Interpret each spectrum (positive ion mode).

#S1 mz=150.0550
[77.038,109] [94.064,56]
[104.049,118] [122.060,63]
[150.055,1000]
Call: Composition C8H8NO2+; not identified further. (p = 1.00). tR 756 s.
Assigned peaks: 77.038 C6H5+ loss of C2H3NO2; 94.064 C6H8N+ loss of C2O2; 104.049 C7H6N+ loss of CH2O2; 122.060 C7H8NO+ loss of CO; 150.055 C8H8NO2+ precursor

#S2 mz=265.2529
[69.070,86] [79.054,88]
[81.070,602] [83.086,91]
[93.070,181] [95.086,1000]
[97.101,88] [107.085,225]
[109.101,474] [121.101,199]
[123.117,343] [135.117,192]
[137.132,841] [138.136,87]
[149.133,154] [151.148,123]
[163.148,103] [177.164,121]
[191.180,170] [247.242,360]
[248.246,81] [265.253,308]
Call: Composition C18H33O+; not identified further. (p = 1.00). tR 845 s.
Assigned peaks: 69.070 C5H9+; 79.054 C6H7+; 81.070 C6H9+; 83.086 C6H11+; 93.070 C7H9+; 95.086 C7H11+; 97.101 C7H13+; 107.085 C8H11+; 109.101 C8H13+; 121.101 C9H13+; 123.117 C9H15+; 135.117 C10H15+; 137.132 C10H17+; 149.133 C11H17+; 151.148 C11H19+; 163.148 C12H19+; 177.164 C13H21+ loss of C5H12O; 191.180 C14H23+ loss of C4H10O; 247.242 C18H31+ loss of H2O; 265.253 C18H33O+ precursor

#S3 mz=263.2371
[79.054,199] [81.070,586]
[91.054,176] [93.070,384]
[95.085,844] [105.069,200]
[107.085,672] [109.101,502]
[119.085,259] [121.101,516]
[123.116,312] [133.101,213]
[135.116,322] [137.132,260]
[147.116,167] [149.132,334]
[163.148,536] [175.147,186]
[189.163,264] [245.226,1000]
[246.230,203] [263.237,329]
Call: Composition C18H31O+; not identified further. (p = 0.99). tR 880 s.
Assigned peaks: 79.054 C6H7+; 81.070 C6H9+; 91.054 C7H7+; 93.070 C7H9+; 95.085 C7H11+; 105.069 C8H9+; 107.085 C8H11+; 109.101 C8H13+; 119.085 C9H11+; 121.101 C9H13+; 123.116 C9H15+; 133.101 C10H13+; 135.116 C10H15+; 137.132 C10H17+; 147.116 C11H15+; 149.132 C11H17+; 163.148 C12H19+; 175.147 C13H19+ loss of C5H12O; 189.163 C14H21+ loss of C4H10O; 245.226 C18H29+ loss of H2O; 263.237 C18H31O+ precursor
Ranked candidates for C18H30O [M+H]+: CC(=O)CCC1(C)C(C)CC=C2C1CCCC2(C)C 0.09; CC1(C)CCCC2(C)C1CCC1(C)CC(=O)CCC12 0.08; C=C1CCC2C(C)(C)CCCC2(C)C1CCC(C)=O 0.04; other 0.79

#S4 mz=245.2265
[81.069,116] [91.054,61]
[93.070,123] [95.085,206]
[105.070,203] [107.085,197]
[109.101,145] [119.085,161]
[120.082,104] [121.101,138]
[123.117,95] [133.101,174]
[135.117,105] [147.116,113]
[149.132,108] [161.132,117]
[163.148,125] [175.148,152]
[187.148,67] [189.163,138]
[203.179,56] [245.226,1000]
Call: Level 4: C18H29+. Possibly an in-source product of S3. tR 881 s.
Assigned peaks: 81.069 C6H9+; 91.054 C7H7+; 93.070 C7H9+; 95.085 C7H11+; 105.070 C8H9+; 107.085 C8H11+; 109.101 C8H13+; 119.085 C9H11+; 121.101 C9H13+; 123.117 C9H15+; 133.101 C10H13+; 135.117 C10H15+; 147.116 C11H15+ loss of C7H14; 149.132 C11H17+ loss of C7H12; 161.132 C12H17+ loss of C6H12; 163.148 C12H19+ loss of C6H10; 175.148 C13H19+ loss of C5H10; 187.148 C14H19+ loss of C4H10; 189.163 C14H21+ loss of C4H8; 203.179 C15H23+ loss of C3H6; 245.226 C18H29+ precursor

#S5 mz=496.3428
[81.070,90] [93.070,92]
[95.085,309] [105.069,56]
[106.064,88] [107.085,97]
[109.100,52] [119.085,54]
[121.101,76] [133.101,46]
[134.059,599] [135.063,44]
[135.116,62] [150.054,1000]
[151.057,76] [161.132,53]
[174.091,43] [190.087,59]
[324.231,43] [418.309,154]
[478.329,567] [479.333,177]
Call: Ion formula probably C31H46NO4+. (p = 0.69). tR 883 s.
Assigned peaks: 81.070 C6H9+; 93.070 C7H9+; 95.085 C7H11+; 105.069 C8H9+; 106.064 C7H8N+; 107.085 C8H11+; 109.100 C8H13+; 119.085 C9H11+; 121.101 C9H13+; 133.101 C10H13+; 134.059 C8H8NO+; 135.116 C10H15+; 150.054 C8H8NO2+; 161.132 C12H17+; 174.091 C11H12NO+; 324.231 C22H30NO+; 418.309 C29H40NO+ loss of C2H6O3; 478.329 C31H44NO3+ loss of H2O

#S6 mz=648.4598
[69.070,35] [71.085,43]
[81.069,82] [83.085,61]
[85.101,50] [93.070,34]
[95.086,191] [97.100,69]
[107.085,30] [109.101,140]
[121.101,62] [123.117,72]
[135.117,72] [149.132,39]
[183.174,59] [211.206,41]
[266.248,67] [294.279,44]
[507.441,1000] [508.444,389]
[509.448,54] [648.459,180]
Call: [M+H]+ of PE 29:1, C34H66NO8P (rule-based lipid annotation). tR 1050 s.
Assigned peaks: 71.085 C5H11+; 81.069 C6H9+; 83.085 C6H11+; 85.101 C6H13+; 95.086 C7H11+; 97.100 C7H13+; 109.101 C8H13+; 121.101 C9H13+; 123.117 C9H15+; 135.117 C10H15+; 183.174 C12H23O+; 211.206 C14H27O+; 266.248 C17H32NO+; 294.279 C19H36NO+; 507.441 C32H59O4+; 648.459 C34H67NO8P+ precursor

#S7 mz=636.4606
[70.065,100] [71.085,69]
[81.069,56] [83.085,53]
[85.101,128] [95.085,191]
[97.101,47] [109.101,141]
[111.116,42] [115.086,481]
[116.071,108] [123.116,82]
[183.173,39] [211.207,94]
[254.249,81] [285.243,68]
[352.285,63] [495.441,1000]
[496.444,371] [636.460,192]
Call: [M+H]+ of PE 28:0, C33H66NO8P (rule-based lipid annotation). tR 1069 s.
Assigned peaks: 70.065 C4H8N+; 71.085 C5H11+; 81.069 C6H9+; 83.085 C6H11+; 85.101 C6H13+; 95.085 C7H11+; 97.101 C7H13+; 109.101 C8H13+; 111.116 C8H15+; 116.071 C5H10NO2+; 123.116 C9H15+; 352.285 C21H38NO3+; 495.441 C31H59O4+; 636.460 C33H67NO8P+ precursor

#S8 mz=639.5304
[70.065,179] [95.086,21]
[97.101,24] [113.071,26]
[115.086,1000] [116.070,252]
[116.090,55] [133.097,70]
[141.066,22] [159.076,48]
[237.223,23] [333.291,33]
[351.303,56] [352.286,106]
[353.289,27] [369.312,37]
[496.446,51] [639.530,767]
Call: Likely formula C37H70N2O6 ([M+H]+, ion C37H71N2O6+). Likely class: Carboxylic acids and derivatives. (p = 0.91). tR 1075 s.
Assigned peaks: 70.065 C4H8N+; 115.086 C5H11N2O+; 116.070 C5H10NO2+; 133.097 C5H13N2O2+; 159.076 C6H11N2O3+; 351.303 C26H39+; 639.530 C37H71N2O6+ precursor

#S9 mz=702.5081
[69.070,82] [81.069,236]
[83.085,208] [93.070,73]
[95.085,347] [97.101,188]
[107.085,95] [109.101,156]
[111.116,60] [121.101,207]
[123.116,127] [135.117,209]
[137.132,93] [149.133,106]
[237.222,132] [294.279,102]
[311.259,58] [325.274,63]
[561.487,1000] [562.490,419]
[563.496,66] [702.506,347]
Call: PE 33:2, C38H72NO8P, [M+H]+; phosphatidylethanolamine by its class-specific fragments. Only the total of carbons and double bonds is known. tR 1159 s.
Assigned peaks: 69.070 C5H9+; 81.069 C6H9+; 83.085 C6H11+; 93.070 C7H9+; 95.085 C7H11+; 97.101 C7H13+; 107.085 C8H11+; 109.101 C8H13+; 111.116 C8H15+; 121.101 C9H13+; 123.116 C9H15+; 135.117 C10H15+; 137.132 C10H17+; 149.133 C11H17+; 237.222 C16H29O+; 294.279 C19H36NO+; 325.274 C20H37O3+; 561.487 C36H65O4+; 702.506 C38H73NO8P+ precursor

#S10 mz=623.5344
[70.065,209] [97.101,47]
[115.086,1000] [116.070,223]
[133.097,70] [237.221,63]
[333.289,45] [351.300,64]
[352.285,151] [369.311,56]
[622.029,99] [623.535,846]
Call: Likely formula C37H70N2O5 ([M+H]+, ion C37H71N2O5+). Likely class: Carboxylic acids and derivatives. (p = 0.99). tR 1205 s.
Assigned peaks: 70.065 C4H8N+; 97.101 C7H13+; 115.086 C5H11N2O+; 116.070 C5H10NO2+; 133.097 C5H13N2O2+; 237.221 C16H29O+; 333.289 C21H37N2O+; 351.300 C21H39N2O2+; 369.311 C21H41N2O3+; 623.535 C37H71N2O5+ precursor
Ranked candidates for C37H70N2O5 [M+H]+: CCCCCCC=CCCCCCCCC(=O)OC(CCCCCCCCCCCCC)CC(=O)NC(CCCN)C(=O)O (in silico) 0.12; CCCCCCC=CCCCCCCCC(=O)OC(CCCCCCCC)CCCCCCC(=O)NC(CCCN)C(=O)O 0.10; CCCCCCC=CCCCCCCCC(=O)OC(CCCCCCC)CCCCCCCC(=O)NC(CCCN)C(=O)O (in silico) 0.03; other 0.75

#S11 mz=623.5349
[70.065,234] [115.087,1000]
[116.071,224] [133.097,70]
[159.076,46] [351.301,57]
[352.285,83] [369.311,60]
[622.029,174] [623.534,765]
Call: Likely formula C37H70N2O5 ([M+H]+, ion C37H71N2O5+). (p = 0.99). tR 1229 s.
Assigned peaks: 70.065 C4H8N+; 115.087 C5H11N2O+; 116.071 C5H10NO2+; 133.097 C5H13N2O2+; 159.076 C6H11N2O3+; 351.301 C21H39N2O2+; 369.311 C21H41N2O3+; 623.534 C37H71N2O5+ precursor
Ranked candidates for C37H70N2O5 [M+H]+: CCCCCCC=CCCCCCCCC(=O)OC(CCCCCCCCCCCCC)CC(=O)NC(CCCN)C(=O)O (in silico) 0.12; CCCCCCC=CCCCCCCCC(=O)OC(CCCCCCCC)CCCCCCC(=O)NC(CCCN)C(=O)O 0.10; CCCCCCC=CCCCCCCCC(=O)OC(CCCCCCC)CCCCCCCC(=O)NC(CCCN)C(=O)O (in silico) 0.03; other 0.75

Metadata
Source: Burkholderia
Acquired on: impact
Preparation in this study: Cultures grown in LB for 24 or 48 h, extracted with ethyl acetate or solid-phase extraction, resuspended in solvent; LC-MS/MS on a Bruker impact QTOF.
Strain: Burkholderia thailandensis E264
Time: 24 h
Medium: LB
Extract: ethyl acetate
Study: Burkholderia trimethoprim LB
